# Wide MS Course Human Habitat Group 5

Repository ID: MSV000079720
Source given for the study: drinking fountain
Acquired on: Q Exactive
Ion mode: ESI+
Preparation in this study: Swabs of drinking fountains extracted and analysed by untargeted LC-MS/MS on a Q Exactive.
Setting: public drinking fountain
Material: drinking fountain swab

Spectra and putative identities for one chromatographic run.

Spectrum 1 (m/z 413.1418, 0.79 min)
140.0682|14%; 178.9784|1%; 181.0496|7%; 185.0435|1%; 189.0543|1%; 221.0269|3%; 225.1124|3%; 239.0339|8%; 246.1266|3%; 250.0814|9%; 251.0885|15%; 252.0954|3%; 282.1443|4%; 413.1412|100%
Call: C17H26NaO10+; most likely C17H26O10 as [M+Na]+. No structure assigned. Estimated probability 0.92.
Peaks: 181.0496 C9H9O4+ | 185.0435 C8H9O5+ | 189.0543 C11H9O3+ | 221.0269 C5H10NaO8+ | 225.1124 C12H17O4+ | 250.0814 C11H15NaO5+• | 251.0885 C11H16NaO5+ | 413.1412 C17H26NaO10+ precursor
Possible structures for C17H26O10 [M+Na]+ (probability): COc1cc(CC(O)CO)cc(OC)c1OC1OC(CO)C(O)C(O)C1O (48%) | something else (52%)

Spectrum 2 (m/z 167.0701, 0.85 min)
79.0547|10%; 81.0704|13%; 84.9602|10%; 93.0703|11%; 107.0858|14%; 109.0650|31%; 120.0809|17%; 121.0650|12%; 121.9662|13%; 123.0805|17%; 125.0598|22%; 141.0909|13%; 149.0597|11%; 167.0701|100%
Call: Precursor ion composition C9H11O3+; no structure assigned.
Peaks: 79.0547 C6H7+ (C3H4O3 lost) | 81.0704 C6H9+ (C3H2O3 lost) | 93.0703 C7H9+ (C2H2O3 lost) | 109.0650 C7H9O+ (C2H2O2 lost) | 121.0650 C8H9O+ (CH2O2 lost) | 125.0598 C7H9O2+ (C2H2O lost) | 149.0597 C9H9O2+ (H2O lost) | 167.0701 C9H11O3+ precursor

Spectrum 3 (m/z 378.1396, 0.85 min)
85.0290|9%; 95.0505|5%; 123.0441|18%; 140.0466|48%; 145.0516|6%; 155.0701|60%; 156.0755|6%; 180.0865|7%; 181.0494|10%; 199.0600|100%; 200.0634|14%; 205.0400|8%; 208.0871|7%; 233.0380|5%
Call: Glucosyringic acid, COc1cc(C(=O)O)cc(OC)c1OC1OC(CO)C(O)C(O)C1O or a close isomer (C15H20O10, [M+NH4]+). Class: Tannins. Estimated probability 0.93.
Peaks: 85.0290 C4H5O2+ | 123.0441 C7H7O2+ | 140.0466 C7H8O3+• | 155.0701 C8H11O3+ | 180.0865 C6H14NO5+ | 181.0494 C9H9O4+ | 199.0600 C9H11O5+
Possible structures for C15H20O10 [M+NH4]+ (probability): Glucosyringic acid, COc1cc(C(=O)O)cc(OC)c1OC1OC(CO)C(O)C(O)C1O (40%) | Benzoic acid + 1O, 2MeO, O-Hex, COc1cc(C(=O)OC2OC(CO)C(O)C(O)C2O)cc(OC)c1O (12%) | something else (48%)

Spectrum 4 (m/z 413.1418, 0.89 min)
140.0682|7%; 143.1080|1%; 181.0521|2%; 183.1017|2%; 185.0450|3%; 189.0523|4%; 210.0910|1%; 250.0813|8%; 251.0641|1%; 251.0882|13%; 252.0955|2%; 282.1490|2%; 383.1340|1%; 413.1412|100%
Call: C17H26NaO10+; most likely C17H26O10 as [M+Na]+. No structure assigned. Estimated probability 0.98.
Peaks: 183.1017 C10H15O3+ | 185.0450 C8H9O5+ | 189.0523 C9H10NaO3+ | 250.0813 C11H15NaO5+• | 251.0882 C11H16NaO5+ | 413.1412 C17H26NaO10+ precursor
Possible structures for C17H26O10 [M+Na]+ (probability): COc1cc(CC(O)CO)cc(OC)c1OC1OC(CO)C(O)C(O)C1O (48%) | something else (52%)

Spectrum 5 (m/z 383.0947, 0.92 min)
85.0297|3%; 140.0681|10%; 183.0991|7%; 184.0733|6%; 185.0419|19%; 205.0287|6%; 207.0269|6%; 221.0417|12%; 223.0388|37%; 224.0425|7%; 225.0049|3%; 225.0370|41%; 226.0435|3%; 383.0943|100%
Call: C15H20NaO10+; most likely C15H20O10 as [M+Na]+. No structure assigned. Estimated probability 0.95.
Peaks: 183.0991 C8H16NaO3+ | 184.0733 C9H12O4+• | 185.0419 C6H10NaO5+ | 207.0269 C8H8NaO5+ | 221.0417 C9H10NaO5+ | 225.0370 C8H10NaO6+ | 383.0943 C15H20NaO10+ precursor

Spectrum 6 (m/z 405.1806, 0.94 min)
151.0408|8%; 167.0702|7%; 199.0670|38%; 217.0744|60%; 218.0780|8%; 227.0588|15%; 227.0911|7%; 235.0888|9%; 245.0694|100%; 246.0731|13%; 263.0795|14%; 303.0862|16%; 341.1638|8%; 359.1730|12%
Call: Unknown.

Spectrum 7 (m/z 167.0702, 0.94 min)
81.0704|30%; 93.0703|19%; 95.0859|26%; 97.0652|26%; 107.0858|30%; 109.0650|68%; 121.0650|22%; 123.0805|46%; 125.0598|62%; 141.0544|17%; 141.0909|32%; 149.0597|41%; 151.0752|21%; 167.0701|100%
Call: Formula only (level 4): ion C9H11O3+; adduct uncertain.
Peaks: 81.0704 C6H9+ (C3H2O3 lost) | 93.0703 C7H9+ (C2H2O3 lost) | 95.0859 C7H11+ (C2O3 lost) | 97.0652 C6H9O+ (C3H2O2 lost) | 109.0650 C7H9O+ (C2H2O2 lost) | 121.0650 C8H9O+ (CH2O2 lost) | 125.0598 C7H9O2+ (C2H2O lost) | 141.0544 C7H9O3+ (C2H2 lost) | 149.0597 C9H9O2+ (H2O lost) | 167.0701 C9H11O3+ precursor

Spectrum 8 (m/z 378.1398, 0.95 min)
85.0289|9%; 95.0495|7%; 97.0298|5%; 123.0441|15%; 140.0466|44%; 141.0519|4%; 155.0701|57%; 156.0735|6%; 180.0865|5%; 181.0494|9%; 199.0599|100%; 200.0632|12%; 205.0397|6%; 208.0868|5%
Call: Glucosyringic acid, COc1cc(C(=O)O)cc(OC)c1OC1OC(CO)C(O)C(O)C1O or a close isomer (C15H20O10, [M+NH4]+). Class: Tannins. Estimated probability 0.94.
Peaks: 85.0289 C4H5O2+ | 95.0495 C6H7O+ | 123.0441 C7H7O2+ | 140.0466 C7H8O3+• | 155.0701 C8H11O3+ | 180.0865 C6H14NO5+ | 181.0494 C9H9O4+ | 199.0599 C9H11O5+
Possible structures for C15H20O10 [M+NH4]+ (probability): Glucosyringic acid, COc1cc(C(=O)O)cc(OC)c1OC1OC(CO)C(O)C(O)C1O (40%) | Benzoic acid + 1O, 2MeO, O-Hex, COc1cc(C(=O)OC2OC(CO)C(O)C(O)C2O)cc(OC)c1O (12%) | something else (48%)

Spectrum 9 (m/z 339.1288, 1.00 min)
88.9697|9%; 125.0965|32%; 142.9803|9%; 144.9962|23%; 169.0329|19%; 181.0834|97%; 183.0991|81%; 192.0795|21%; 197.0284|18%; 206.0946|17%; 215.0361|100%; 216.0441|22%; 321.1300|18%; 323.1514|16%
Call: No annotation.

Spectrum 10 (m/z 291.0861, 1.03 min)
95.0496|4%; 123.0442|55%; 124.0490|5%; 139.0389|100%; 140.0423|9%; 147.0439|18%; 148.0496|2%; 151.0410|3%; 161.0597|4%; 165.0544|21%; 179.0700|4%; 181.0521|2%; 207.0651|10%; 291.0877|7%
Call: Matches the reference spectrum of epicatechin. Formula C15H14O6, ion [M+H]+, structure Oc1cc(O)c2c(c1)OC(c1ccc(O)c(O)c1)C(O)C2. The spectrum does not separate it from 3`,4,4`,5,7-Pentahydroxyflavan (Oc1cc(O)c2c(c1)OC(c1ccc(O)c(O)c1)CC2O). Belongs to Flavonoids.
Peaks: 95.0496 C6H7O+ | 123.0442 C7H7O2+ | 139.0389 C7H7O3+ | 147.0439 C9H7O2+ | 161.0597 C10H9O2+ | 165.0544 C9H9O3+ | 179.0700 C10H11O3+ | 207.0651 C11H11O4+ (C4H4O2 lost) | 291.0877 C15H15O6+ precursor

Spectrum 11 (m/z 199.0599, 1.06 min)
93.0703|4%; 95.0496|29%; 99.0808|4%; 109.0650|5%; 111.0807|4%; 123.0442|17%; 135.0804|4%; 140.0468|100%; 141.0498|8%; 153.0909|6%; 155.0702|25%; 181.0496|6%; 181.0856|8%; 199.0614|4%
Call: C9H10O5, [M+H]+: Syringic acid or an isomer (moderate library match). COc1cc(C(=O)O)cc(OC)c1O. (Benzene and substituted derivatives).
Peaks: 95.0496 C6H7O+ | 123.0442 C7H7O2+ (C2H4O3 lost) | 140.0468 C7H8O3+• | 155.0702 C8H11O3+ (CO2 lost) | 181.0496 C9H9O4+ (H2O lost) | 199.0614 C9H11O5+ precursor

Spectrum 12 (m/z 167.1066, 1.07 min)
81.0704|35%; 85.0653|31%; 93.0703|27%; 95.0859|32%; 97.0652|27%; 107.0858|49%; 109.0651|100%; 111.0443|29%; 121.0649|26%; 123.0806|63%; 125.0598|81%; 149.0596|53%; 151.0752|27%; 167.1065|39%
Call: The ion is C10H15O2+. Estimated probability 1.00.
Peaks: 81.0704 C6H9+ (C4H6O2 lost) | 85.0653 C5H9O+ (C5H6O lost) | 93.0703 C7H9+ (C3H6O2 lost) | 95.0859 C7H11+ (C3H4O2 lost) | 97.0652 C6H9O+ (C4H6O lost) | 107.0858 C8H11+ (C2H4O2 lost) | 109.0651 C7H9O+ (C3H6O lost) | 111.0443 C6H7O2+ (C4H8 lost) | 121.0649 C8H9O+ (C2H6O lost) | 125.0598 C7H9O2+ (C3H6 lost) | 151.0752 C9H11O2+ (CH4 lost) | 167.1065 C10H15O2+ precursor

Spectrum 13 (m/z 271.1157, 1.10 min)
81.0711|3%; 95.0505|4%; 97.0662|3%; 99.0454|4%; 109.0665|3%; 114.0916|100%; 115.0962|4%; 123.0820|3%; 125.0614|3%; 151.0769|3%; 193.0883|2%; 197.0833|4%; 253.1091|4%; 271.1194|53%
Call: Not annotated.

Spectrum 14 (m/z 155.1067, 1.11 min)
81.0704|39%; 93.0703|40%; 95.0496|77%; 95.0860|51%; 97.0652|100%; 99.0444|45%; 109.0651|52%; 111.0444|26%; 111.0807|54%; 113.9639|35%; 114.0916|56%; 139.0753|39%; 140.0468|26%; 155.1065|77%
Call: C9H15O2+; most likely C9H14O2 as [M+H]+. No structure assigned. Estimated probability 0.99.
Peaks: 81.0704 C6H9+ (C3H6O2 lost) | 93.0703 C7H9+ (C2H6O2 lost) | 95.0496 C6H7O+ (C3H8O lost) | 95.0860 C7H11+ (C2H4O2 lost) | 97.0652 C6H9O+ (C3H6O lost) | 99.0444 C5H7O2+ (C4H8 lost) | 109.0651 C7H9O+ (C2H6O lost) | 111.0444 C6H7O2+ (C3H8 lost) | 111.0807 C7H11O+ (C2H4O lost) | 139.0753 C8H11O2+ (CH4 lost) | 155.1065 C9H15O2+ precursor

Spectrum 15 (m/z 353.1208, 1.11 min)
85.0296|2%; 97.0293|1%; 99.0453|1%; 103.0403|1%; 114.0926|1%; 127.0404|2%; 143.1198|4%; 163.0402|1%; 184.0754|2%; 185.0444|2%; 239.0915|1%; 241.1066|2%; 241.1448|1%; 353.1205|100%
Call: No annotation.

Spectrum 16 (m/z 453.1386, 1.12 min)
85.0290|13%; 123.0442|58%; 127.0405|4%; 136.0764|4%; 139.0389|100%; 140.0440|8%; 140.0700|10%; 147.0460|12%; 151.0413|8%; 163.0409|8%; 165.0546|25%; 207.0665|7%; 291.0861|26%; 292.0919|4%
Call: C21H25O11+; most likely C21H24O11 as [M+H]+. No structure assigned. Class: Flavonoids. Estimated probability 0.98.
Peaks: 85.0290 C4H5O2+ | 123.0442 C7H7O2+ | 139.0389 C7H7O3+ | 165.0546 C9H9O3+ | 291.0861 C15H15O6+
Possible structures for C21H24O11 [M+H]+ (probability): Catechin 7-O-glucopyranoside, OCC1OC(Oc2cc(O)c3c(c2)OC(c2ccc(O)c(O)c2)C(O)C3)C(O)C(O)C1O (50%) | Catechin-5-O-glucoside, OCC1OC(Oc2cc(O)cc3c2CC(O)C(c2ccc(O)c(O)c2)O3)C(O)C(O)C1O (17%) | Catechin 4'-O-glucopyranoside, OCC1OC(Oc2ccc(C3Oc4cc(O)cc(O)c4CC3O)cc2O)C(O)C(O)C1O (7%) | Catechin 3'-glucoside, OCC1OC(Oc2cc(C3Oc4cc(O)cc(O)c4CC3O)ccc2O)C(O)C(O)C1O (5%) | something else (21%)

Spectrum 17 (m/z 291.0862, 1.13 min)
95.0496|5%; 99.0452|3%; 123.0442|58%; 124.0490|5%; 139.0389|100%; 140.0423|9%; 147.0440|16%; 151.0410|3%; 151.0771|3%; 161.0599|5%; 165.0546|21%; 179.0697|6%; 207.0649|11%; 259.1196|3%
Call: Putatively epicatechin (C15H14O6, [M+H]+): Oc1cc(O)c2c(c1)OC(c1ccc(O)c(O)c1)C(O)C2 The isomer 3`,4,4`,5,7-Pentahydroxyflavan (Oc1cc(O)c2c(c1)OC(c1ccc(O)c(O)c1)CC2O) fits about as well. Belongs to Phenylpropanoids and polyketides > Flavonoids. May be an in-source fragment of 16.
Peaks: 95.0496 C6H7O+ | 123.0442 C7H7O2+ | 139.0389 C7H7O3+ | 147.0440 C9H7O2+ | 161.0599 C10H9O2+ | 165.0546 C9H9O3+ | 179.0697 C10H11O3+ | 207.0649 C11H11O4+ (C4H4O2 lost)

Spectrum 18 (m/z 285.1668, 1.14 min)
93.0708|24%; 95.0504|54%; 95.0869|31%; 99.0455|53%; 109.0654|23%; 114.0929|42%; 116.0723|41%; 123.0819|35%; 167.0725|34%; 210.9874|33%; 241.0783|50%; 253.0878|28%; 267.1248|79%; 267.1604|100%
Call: No confident match or formula.

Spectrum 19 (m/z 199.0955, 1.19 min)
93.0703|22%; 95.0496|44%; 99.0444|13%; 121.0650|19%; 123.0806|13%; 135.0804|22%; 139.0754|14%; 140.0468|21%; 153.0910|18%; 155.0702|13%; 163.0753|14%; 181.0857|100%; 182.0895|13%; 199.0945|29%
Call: The ion is C10H15O4+. Estimated probability 1.00.
Peaks: 93.0703 C7H9+ | 95.0496 C6H7O+ | 99.0444 C5H7O2+ | 121.0650 C8H9O+ (C2H6O3 lost) | 139.0754 C8H11O2+ (C2H4O2 lost) | 140.0468 C7H8O3+• | 155.0702 C8H11O3+ (C2H4O lost) | 163.0753 C10H11O2+ (2 H2O lost) | 181.0857 C10H13O3+ (H2O lost) | 199.0945 C10H15O4+ precursor

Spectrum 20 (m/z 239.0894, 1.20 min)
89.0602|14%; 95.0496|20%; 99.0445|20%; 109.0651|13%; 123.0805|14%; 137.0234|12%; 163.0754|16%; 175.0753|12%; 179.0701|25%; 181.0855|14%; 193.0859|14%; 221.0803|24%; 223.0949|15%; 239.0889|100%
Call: The ion is C10H16NaO5+. This ion alone may not settle the call. Estimated probability 0.93.
Peaks: 89.0602 C4H9O2+ | 95.0496 C6H7O+ | 99.0445 C5H7O2+ | 109.0651 C7H9O+ | 137.0234 C7H5O3+ | 163.0754 C10H11O2+ (H5NaO3 lost) | 179.0701 C10H11O3+ (H5NaO2 lost) | 181.0855 C10H13O3+ (H3NaO2 lost) | 239.0889 C10H16NaO5+ precursor

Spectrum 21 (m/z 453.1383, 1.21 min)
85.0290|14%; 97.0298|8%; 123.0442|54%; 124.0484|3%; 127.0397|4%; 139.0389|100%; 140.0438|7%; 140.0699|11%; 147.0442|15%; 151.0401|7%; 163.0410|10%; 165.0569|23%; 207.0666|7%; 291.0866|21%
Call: C21H25O11+; most likely C21H24O11 as [M+H]+. No structure assigned. Class: Flavonoids. Estimated probability 0.98.
Peaks: 85.0290 C4H5O2+ | 123.0442 C7H7O2+ | 139.0389 C7H7O3+ | 147.0442 C9H7O2+ | 291.0866 C15H15O6+
Possible structures for C21H24O11 [M+H]+ (probability): Catechin 7-O-glucopyranoside, OCC1OC(Oc2cc(O)c3c(c2)OC(c2ccc(O)c(O)c2)C(O)C3)C(O)C(O)C1O (50%) | Catechin-5-O-glucoside, OCC1OC(Oc2cc(O)cc3c2CC(O)C(c2ccc(O)c(O)c2)O3)C(O)C(O)C1O (17%) | Catechin 4'-O-glucopyranoside, OCC1OC(Oc2ccc(C3Oc4cc(O)cc(O)c4CC3O)cc2O)C(O)C(O)C1O (7%) | Catechin 3'-glucoside, OCC1OC(Oc2cc(C3Oc4cc(O)cc(O)c4CC3O)ccc2O)C(O)C(O)C1O (5%) | something else (21%)

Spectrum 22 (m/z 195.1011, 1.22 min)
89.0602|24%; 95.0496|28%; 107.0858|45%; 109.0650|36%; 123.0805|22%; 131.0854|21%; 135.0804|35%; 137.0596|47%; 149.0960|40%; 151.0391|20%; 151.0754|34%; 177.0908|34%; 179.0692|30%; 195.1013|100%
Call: The ion is C11H15O3+. Estimated probability 1.00.
Peaks: 95.0496 C6H7O+ | 107.0858 C8H11+ (C3H4O3 lost) | 109.0650 C7H9O+ (C4H6O2 lost) | 131.0854 C10H11+ (CH2O2 + H2O lost) | 137.0596 C8H9O2+ (C3H6O lost) | 151.0391 C8H7O3+ (C3H8 lost) | 151.0754 C9H11O2+ (C2H4O lost) | 177.0908 C11H13O2+ (H2O lost) | 195.1013 C11H15O3+ precursor

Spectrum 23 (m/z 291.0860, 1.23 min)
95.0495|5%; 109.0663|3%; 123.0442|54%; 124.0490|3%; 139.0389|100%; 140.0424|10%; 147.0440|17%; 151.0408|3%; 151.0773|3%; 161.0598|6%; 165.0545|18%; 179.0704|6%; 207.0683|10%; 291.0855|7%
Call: epicatechin, C15H14O6, [M+H]+, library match (level 2). SMILES Oc1cc(O)c2c(c1)OC(c1ccc(O)c(O)c1)C(O)C2 The isomer 3`,4,4`,5,7-Pentahydroxyflavan (Oc1cc(O)c2c(c1)OC(c1ccc(O)c(O)c1)CC2O) fits about as well. Compound class: Flavonoids. Co-elutes with 21, which gives this ion as a fragment: possibly formed in the source.
Peaks: 95.0495 C6H7O+ | 123.0442 C7H7O2+ | 139.0389 C7H7O3+ | 147.0440 C9H7O2+ | 161.0598 C10H9O2+ | 165.0545 C9H9O3+ | 179.0704 C10H11O3+ | 291.0855 C15H15O6+ precursor

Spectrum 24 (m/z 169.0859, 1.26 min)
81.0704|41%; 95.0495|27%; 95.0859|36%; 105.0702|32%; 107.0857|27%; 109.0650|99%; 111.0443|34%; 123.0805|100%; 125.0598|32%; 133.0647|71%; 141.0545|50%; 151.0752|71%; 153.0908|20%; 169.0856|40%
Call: The ion is C9H13O3+. Estimated probability 1.00.
Peaks: 81.0704 C6H9+ (C3H4O3 lost) | 95.0495 C6H7O+ (C3H6O2 lost) | 95.0859 C7H11+ (C2H2O3 lost) | 105.0702 C8H9+ (CH2O2 + H2O lost) | 107.0857 C8H11+ (CH2O3 lost) | 109.0650 C7H9O+ (C2H4O2 lost) | 111.0443 C6H7O2+ (C3H6O lost) | 125.0598 C7H9O2+ (C2H4O lost) | 133.0647 C9H9O+ (2 H2O lost) | 141.0545 C7H9O3+ (C2H4 lost) | 151.0752 C9H11O2+ (H2O lost) | 169.0856 C9H13O3+ precursor

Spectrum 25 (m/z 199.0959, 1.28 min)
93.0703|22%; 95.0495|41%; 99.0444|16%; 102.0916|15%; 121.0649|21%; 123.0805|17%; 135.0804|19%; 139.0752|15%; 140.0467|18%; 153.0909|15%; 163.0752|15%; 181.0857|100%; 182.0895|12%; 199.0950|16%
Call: The ion is C10H15O4+. Estimated probability 1.00.
Peaks: 93.0703 C7H9+ | 95.0495 C6H7O+ | 99.0444 C5H7O2+ | 121.0649 C8H9O+ (C2H6O3 lost) | 139.0752 C8H11O2+ (C2H4O2 lost) | 140.0467 C7H8O3+• | 163.0752 C10H11O2+ (2 H2O lost) | 181.0857 C10H13O3+ (H2O lost) | 199.0950 C10H15O4+ precursor

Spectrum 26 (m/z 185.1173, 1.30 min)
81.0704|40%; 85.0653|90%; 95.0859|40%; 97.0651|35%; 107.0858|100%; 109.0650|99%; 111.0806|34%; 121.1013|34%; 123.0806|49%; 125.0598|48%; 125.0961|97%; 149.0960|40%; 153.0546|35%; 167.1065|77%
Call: The ion is C10H17O3+. Estimated probability 0.99.
Peaks: 81.0704 C6H9+ | 85.0653 C5H9O+ | 95.0859 C7H11+ (C3H6O3 lost) | 97.0651 C6H9O+ (C4H8O2 lost) | 107.0858 C8H11+ (C2H6O3 lost) | 109.0650 C7H9O+ (C3H8O2 lost) | 111.0806 C7H11O+ (C3H6O2 lost) | 125.0598 C7H9O2+ (C3H8O lost) | 167.1065 C10H15O2+ (H2O lost)

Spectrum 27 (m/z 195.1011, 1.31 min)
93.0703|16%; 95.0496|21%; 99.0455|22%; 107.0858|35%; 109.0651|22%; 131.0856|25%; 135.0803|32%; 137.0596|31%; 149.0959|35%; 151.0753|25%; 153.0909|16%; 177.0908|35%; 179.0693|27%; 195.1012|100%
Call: The ion is C11H15O3+. Estimated probability 1.00.
Peaks: 93.0703 C7H9+ | 95.0496 C6H7O+ | 107.0858 C8H11+ (C3H4O3 lost) | 109.0651 C7H9O+ (C4H6O2 lost) | 131.0856 C10H11+ (CH2O2 + H2O lost) | 137.0596 C8H9O2+ (C3H6O lost) | 151.0753 C9H11O2+ (C2H4O lost) | 177.0908 C11H13O2+ (H2O lost) | 179.0693 C10H11O3+ (CH4 lost) | 195.1012 C11H15O3+ precursor

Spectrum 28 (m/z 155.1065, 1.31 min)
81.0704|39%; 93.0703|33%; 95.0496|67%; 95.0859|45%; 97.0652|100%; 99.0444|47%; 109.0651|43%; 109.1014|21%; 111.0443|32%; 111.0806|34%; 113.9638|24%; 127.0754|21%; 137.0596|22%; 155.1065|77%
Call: The ion is C9H15O2+. Estimated probability 1.00.
Peaks: 81.0704 C6H9+ (C3H6O2 lost) | 93.0703 C7H9+ (C2H6O2 lost) | 95.0496 C6H7O+ (C3H8O lost) | 95.0859 C7H11+ (C2H4O2 lost) | 97.0652 C6H9O+ (C3H6O lost) | 99.0444 C5H7O2+ (C4H8 lost) | 109.0651 C7H9O+ (C2H6O lost) | 109.1014 C8H13+ (CH2O2 lost) | 111.0443 C6H7O2+ (C3H8 lost) | 111.0806 C7H11O+ (C2H4O lost) | 127.0754 C7H11O2+ (C2H4 lost) | 155.1065 C9H15O2+ precursor

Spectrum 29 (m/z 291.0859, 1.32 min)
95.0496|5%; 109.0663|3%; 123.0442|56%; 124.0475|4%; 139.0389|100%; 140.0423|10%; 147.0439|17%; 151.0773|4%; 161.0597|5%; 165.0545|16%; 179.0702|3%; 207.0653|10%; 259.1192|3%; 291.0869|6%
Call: [M+H]+ of epicatechin (C15H14O6); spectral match. Oc1cc(O)c2c(c1)OC(c1ccc(O)c(O)c1)C(O)C2 Alternative with the same formula: 3`,4,4`,5,7-Pentahydroxyflavan (Oc1cc(O)c2c(c1)OC(c1ccc(O)c(O)c1)CC2O). Class: Flavonoids.
Peaks: 95.0496 C6H7O+ | 123.0442 C7H7O2+ | 139.0389 C7H7O3+ | 147.0439 C9H7O2+ | 161.0597 C10H9O2+ | 165.0545 C9H9O3+ | 179.0702 C10H11O3+ | 207.0653 C11H11O4+ (C4H4O2 lost) | 291.0869 C15H15O6+ precursor

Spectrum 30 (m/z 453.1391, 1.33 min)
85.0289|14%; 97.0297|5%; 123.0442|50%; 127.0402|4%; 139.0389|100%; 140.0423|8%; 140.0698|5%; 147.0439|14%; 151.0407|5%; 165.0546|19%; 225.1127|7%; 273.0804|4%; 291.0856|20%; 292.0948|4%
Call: C21H25O11+; most likely C21H24O11 as [M+H]+. No structure assigned. Class: Flavonoids. Estimated probability 0.99.
Peaks: 85.0289 C4H5O2+ | 123.0442 C7H7O2+ | 139.0389 C7H7O3+ | 147.0439 C9H7O2+ | 165.0546 C9H9O3+ | 225.1127 C12H17O4+ | 273.0804 C8H17O10+ | 291.0856 C15H15O6+
Possible structures for C21H24O11 [M+H]+ (probability): Catechin 7-O-glucopyranoside, OCC1OC(Oc2cc(O)c3c(c2)OC(c2ccc(O)c(O)c2)C(O)C3)C(O)C(O)C1O (50%) | Catechin-5-O-glucoside, OCC1OC(Oc2cc(O)cc3c2CC(O)C(c2ccc(O)c(O)c2)O3)C(O)C(O)C1O (17%) | Catechin 4'-O-glucopyranoside, OCC1OC(Oc2ccc(C3Oc4cc(O)cc(O)c4CC3O)cc2O)C(O)C(O)C1O (7%) | Catechin 3'-glucoside, OCC1OC(Oc2cc(C3Oc4cc(O)cc(O)c4CC3O)ccc2O)C(O)C(O)C1O (5%) | something else (21%)

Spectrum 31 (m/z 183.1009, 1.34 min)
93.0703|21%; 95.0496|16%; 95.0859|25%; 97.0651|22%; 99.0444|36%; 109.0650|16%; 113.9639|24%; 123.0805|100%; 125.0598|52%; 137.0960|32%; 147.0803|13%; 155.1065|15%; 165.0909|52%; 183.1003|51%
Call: The ion is C10H15O3+. Estimated probability 1.00.
Peaks: 93.0703 C7H9+ (C3H6O3 lost) | 95.0496 C6H7O+ (C4H8O2 lost) | 95.0859 C7H11+ (C3H4O3 lost) | 97.0651 C6H9O+ (C4H6O2 lost) | 99.0444 C5H7O2+ (C5H8O lost) | 109.0650 C7H9O+ (C3H6O2 lost) | 125.0598 C7H9O2+ (C3H6O lost) | 137.0960 C9H13O+ (CH2O2 lost) | 147.0803 C10H11O+ (2 H2O lost) | 155.1065 C9H15O2+ (CO lost) | 165.0909 C10H13O2+ (H2O lost) | 183.1003 C10H15O3+ precursor

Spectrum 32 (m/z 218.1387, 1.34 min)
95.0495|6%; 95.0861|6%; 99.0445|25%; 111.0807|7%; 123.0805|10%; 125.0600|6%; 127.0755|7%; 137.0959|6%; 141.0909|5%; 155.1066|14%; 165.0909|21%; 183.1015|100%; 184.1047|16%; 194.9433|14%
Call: C10H20NO4+; most likely C10H16O4 as [M+NH4]+. No structure assigned. Estimated probability 0.98.
Peaks: 95.0495 C6H7O+ | 95.0861 C7H11+ | 99.0445 C5H7O2+ | 111.0807 C7H11O+ | 125.0600 C7H9O2+ (C3H11NO2 lost) | 127.0755 C7H11O2+ (C3H9NO2 lost) | 137.0959 C9H13O+ (CH7NO3 lost) | 141.0909 C8H13O2+ (C2H7NO2 lost) | 155.1066 C9H15O2+ (CH5NO2 lost) | 165.0909 C10H13O2+ (2 H2O + NH3 lost) | 183.1015 C10H15O3+ (H2O + NH3 lost)
Possible structures for C10H16O4 [M+NH4]+ (probability): 6,9-dioxo-decanoic acid, CC(=O)CCC(=O)CCCCC(=O)O (17%) | something else (83%)

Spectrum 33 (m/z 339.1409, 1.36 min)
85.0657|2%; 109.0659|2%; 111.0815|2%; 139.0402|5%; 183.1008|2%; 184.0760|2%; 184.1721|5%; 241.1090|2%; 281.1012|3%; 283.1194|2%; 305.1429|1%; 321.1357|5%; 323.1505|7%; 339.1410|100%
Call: Not annotated.
